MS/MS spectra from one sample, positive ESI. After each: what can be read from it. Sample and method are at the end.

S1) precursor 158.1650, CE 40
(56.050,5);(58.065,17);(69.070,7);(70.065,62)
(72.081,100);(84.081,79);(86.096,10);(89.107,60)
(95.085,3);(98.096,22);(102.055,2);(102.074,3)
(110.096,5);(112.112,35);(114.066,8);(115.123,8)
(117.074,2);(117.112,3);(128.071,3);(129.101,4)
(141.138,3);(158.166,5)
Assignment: Main product ions: 84.081 C5H10N+, 72.081 C4H10N+, 70.065 C4H8N+. C8H20N3+; most likely C8H19N3 as [M+H]+. No structure assigned. Observed at 20.0 min.
Candidates for C8H19N3 [M+H]+, with the chance of each: 0.15 NCC=CCNCCCCN (in silico); 0.03 CNCCCNCC=CCN (in silico); 0.82 none of these

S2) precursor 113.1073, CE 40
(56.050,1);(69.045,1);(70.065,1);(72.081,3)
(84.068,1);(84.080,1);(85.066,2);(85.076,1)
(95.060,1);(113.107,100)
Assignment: Composition C6H13N2+; not identified further. Observed at 20.6 min.

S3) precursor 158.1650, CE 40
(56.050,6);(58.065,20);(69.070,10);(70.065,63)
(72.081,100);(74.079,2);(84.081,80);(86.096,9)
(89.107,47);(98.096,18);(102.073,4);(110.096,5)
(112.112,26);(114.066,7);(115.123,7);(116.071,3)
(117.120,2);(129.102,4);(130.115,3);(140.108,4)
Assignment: Peaks explained: 89.107 C4H13N2+, 84.081 C5H10N+, 72.081 C4H10N+, 70.065 C4H8N+. C8H20N3+; most likely C8H19N3 as [M+H]+. No structure assigned. Class: Organonitrogen compounds. Observed at 20.4 min.
Candidates for C8H19N3 [M+H]+, with the chance of each: 0.15 NCC=CCNCCCCN (in silico); 0.03 CNCCCNCC=CCN (in silico); 0.82 none of these

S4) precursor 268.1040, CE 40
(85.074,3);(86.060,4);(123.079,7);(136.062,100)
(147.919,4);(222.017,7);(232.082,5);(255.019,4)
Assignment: Main product ions: 232.082 C10H10N5O2+, 136.062 C5H6N5+, 86.060 C4H8NO+. C10H14N5O4+; most likely C10H13N5O4 as [M+H]+. No structure assigned. Observed at 19.9 min.
Candidates for C10H13N5O4 [M+H]+, with the chance of each: 0.30 Adenosine, Nc1ncnc2c1ncn2C1OC(CO)C(O)C1O; 0.09 2-(hydroxymethyl)-5-(2-imino-1H-purin-9-yl)oxolane-3,4-diol, N=c1nc2c(c[nH]1)ncn2C1OC(CO)C(O)C1O; 0.04 2-(6-aminopurin-9-yl)oxane-3,4,5-triol, Nc1ncnc2c1ncn2C1OCC(O)C(O)C1O; 0.57 none of these

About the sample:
Species: Mus musculus
Mass spectrometer: Thermo Q Exactive Orbitrap
Preparation in this study: Organoids washed in PBS, flash-frozen; extracted with 80% methanol and freeze-thaw, speedvac dried, resuspended in 80% acetonitrile; HILIC (XBridge BEH Amide) Q Exactive Orbitrap, polarity switching, m/z 60-900, data-dependent MS2.
Treatment: none (no isotopic labeling)
Material: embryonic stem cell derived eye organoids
Strain: Rx-GFP knock-in EB5 embryonic stem cell line
Genotype: wild type
Extract: 80% methanol
Title: Natural abundance of isotopic metabolite detection in mouse eye orgnaoids.
